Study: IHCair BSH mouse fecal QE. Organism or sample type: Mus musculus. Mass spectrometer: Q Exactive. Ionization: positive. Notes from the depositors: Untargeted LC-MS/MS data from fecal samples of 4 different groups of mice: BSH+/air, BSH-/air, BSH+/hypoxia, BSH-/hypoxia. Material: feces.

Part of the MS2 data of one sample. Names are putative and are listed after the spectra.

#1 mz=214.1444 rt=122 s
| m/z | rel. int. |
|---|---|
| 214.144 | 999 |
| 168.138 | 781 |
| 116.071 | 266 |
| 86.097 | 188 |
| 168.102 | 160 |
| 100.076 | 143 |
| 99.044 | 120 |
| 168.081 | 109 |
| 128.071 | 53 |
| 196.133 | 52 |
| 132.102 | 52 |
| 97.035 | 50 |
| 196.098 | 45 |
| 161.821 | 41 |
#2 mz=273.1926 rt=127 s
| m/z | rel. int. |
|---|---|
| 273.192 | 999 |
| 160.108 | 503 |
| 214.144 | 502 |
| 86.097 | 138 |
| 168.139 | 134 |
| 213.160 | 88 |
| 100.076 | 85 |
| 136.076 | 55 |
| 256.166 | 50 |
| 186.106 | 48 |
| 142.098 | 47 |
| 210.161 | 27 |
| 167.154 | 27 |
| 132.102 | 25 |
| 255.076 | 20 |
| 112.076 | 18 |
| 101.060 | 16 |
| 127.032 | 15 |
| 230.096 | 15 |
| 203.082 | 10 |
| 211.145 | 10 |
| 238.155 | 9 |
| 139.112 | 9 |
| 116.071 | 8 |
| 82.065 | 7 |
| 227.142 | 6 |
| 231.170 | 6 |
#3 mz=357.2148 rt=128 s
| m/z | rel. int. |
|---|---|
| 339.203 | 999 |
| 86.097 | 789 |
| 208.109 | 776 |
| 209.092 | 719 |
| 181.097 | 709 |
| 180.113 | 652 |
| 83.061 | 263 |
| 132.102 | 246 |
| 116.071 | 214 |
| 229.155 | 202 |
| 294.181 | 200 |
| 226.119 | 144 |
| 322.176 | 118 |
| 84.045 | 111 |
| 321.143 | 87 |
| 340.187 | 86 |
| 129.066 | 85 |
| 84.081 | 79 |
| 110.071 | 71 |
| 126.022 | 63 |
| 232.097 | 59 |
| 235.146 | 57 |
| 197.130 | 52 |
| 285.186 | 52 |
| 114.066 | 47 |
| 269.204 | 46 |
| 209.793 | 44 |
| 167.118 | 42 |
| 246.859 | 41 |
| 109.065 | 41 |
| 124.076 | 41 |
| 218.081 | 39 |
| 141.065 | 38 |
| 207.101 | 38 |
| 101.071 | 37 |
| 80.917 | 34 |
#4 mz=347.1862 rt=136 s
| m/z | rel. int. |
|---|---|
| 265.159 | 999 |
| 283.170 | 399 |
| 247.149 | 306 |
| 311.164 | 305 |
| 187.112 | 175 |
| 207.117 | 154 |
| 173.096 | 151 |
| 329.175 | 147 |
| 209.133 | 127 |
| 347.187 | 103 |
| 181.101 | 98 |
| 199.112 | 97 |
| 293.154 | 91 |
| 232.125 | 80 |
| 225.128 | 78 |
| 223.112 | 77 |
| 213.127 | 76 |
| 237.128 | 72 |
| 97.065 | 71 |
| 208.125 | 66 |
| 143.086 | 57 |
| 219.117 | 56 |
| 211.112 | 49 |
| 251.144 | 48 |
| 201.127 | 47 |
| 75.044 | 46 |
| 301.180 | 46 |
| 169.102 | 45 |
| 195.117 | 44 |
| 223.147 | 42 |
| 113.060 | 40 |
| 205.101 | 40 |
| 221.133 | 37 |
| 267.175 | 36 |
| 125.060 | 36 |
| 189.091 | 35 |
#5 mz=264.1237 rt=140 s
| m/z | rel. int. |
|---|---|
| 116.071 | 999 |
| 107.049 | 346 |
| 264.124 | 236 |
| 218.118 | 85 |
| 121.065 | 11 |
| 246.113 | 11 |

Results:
1 (214.1444): Composition C11H20NO3+; not identified further. Likely class: Carboxylic acids and derivatives.
Fragment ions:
m/z 86.097 C5H12N+
m/z 99.044 C5H7O2+
m/z 100.076 C5H10NO+
m/z 116.071 C5H10NO2+ loss of C6H10O
m/z 128.071 C6H10NO2+ loss of C5H10O
m/z 132.102 C6H14NO2+ loss of C5H6O
m/z 168.102 C9H14NO2+ loss of C2H6O
m/z 168.138 C10H18NO+ loss of CH2O2
m/z 196.133 C11H18NO2+ loss of H2O
m/z 214.144 C11H20NO3+ precursor
2 (273.1926): Likely formula C12H24N4O3 ([M+H]+, ion C12H25N4O3+). Likely class: Carboxylic acids and derivatives.
Ranked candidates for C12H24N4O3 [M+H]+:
0.18 CCC(C)C(NC(=O)CCCCNC(=N)N)C(=O)O (in silico)
0.04 CC(C)CC(NC(=O)CCCCNC(=N)N)C(=O)O (in silico)
0.78 none of these
Fragment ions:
m/z 86.097 C5H12N+
m/z 100.076 C5H10NO+
m/z 132.102 C6H14NO2+
m/z 136.076 C8H10NO+
m/z 142.098 C6H12N3O+
m/z 160.108 C6H14N3O2+
m/z 167.154 C10H19N2+
m/z 168.139 C10H18NO+
m/z 210.161 C11H20N3O+ loss of CH5NO2
m/z 213.160 C11H21N2O2+ loss of CH4N2O
m/z 214.144 C11H20NO3+ loss of CH5N3
m/z 256.166 C12H22N3O3+ loss of NH3
m/z 273.192 C12H25N4O3+ precursor
3 (357.2148): Likely formula C16H28N4O5 ([M+H]+, ion C16H29N4O5+). Estimated probability 0.97.
Ranked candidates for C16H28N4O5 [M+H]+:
0.18 Gln-Pro-Leu, CC(C)CC(NC(=O)C1CCCN1C(=O)C(N)CCC(N)=O)C(=O)O
0.15 Gln-Pro-Ile, CCC(C)C(NC(=O)C1CCCN1C(=O)C(N)CCC(N)=O)C(=O)O
0.67 none of these
Fragment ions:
m/z 83.061 C4H7N2+
m/z 84.045 C4H6NO+
m/z 84.081 C5H10N+
m/z 86.097 C5H12N+
m/z 109.065 C7H9O+
m/z 110.071 C5H8N3+
m/z 114.066 C4H8N3O+
m/z 116.071 C5H10NO2+
m/z 124.076 C7H10NO+
m/z 129.066 C5H9N2O2+
m/z 132.102 C6H14NO2+
m/z 167.118 C9H15N2O+
m/z 180.113 C9H14N3O+
m/z 181.097 C9H13N2O2+
m/z 197.130 C10H17N2O2+
m/z 208.109 C10H14N3O2+
m/z 209.092 C10H13N2O3+
m/z 226.119 C10H16N3O3+
m/z 229.155 C11H21N2O3+
m/z 232.097 C13H14NO3+
m/z 294.181 C15H24N3O3+ loss of CH5NO2
m/z 322.176 C16H24N3O4+ loss of H2O + NH3
m/z 339.203 C16H27N4O4+ loss of H2O
m/z 340.187 C16H26N3O5+ loss of NH3
4 (347.1862): Ion formula probably C20H27O5+.
Fragment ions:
m/z 75.044 C3H7O2+
m/z 97.065 C6H9O+
m/z 113.060 C6H9O2+
m/z 143.086 C11H11+
m/z 169.102 C13H13+
m/z 173.096 C12H13O+
m/z 181.101 C14H13+
m/z 187.112 C13H15O+
m/z 195.117 C15H15+
m/z 199.112 C14H15O+
m/z 201.127 C14H17O+
m/z 209.133 C16H17+
m/z 211.112 C15H15O+
m/z 213.127 C15H17O+
m/z 219.117 C17H15+
m/z 225.128 C16H17O+
m/z 237.128 C17H17O+
m/z 247.149 C19H19+
m/z 251.144 C18H19O+ loss of C2H8O4
m/z 265.159 C19H21O+ loss of CH6O4
m/z 283.170 C19H23O2+ loss of CH2O2 + H2O
m/z 293.154 C20H21O2+ loss of 3 H2O
m/z 301.180 C19H25O3+ loss of CH2O2
m/z 311.164 C20H23O3+ loss of 2 H2O
m/z 329.175 C20H25O4+ loss of H2O
m/z 347.187 C20H27O5+ precursor
5 (264.1237): Likely formula C14H17NO4 ([M+H]+, ion C14H18NO4+). Likely class: Carboxylic acids and derivatives. Estimated probability 1.00.
Ranked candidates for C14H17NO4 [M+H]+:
0.21 O=C(O)C1CCCN1C(=O)CCc1ccc(O)cc1 (in silico)
0.79 none of these
Fragment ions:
m/z 107.049 C7H7O+
m/z 116.071 C5H10NO2+
m/z 218.118 C13H16NO2+ loss of CH2O2
m/z 264.124 C14H18NO4+ precursor
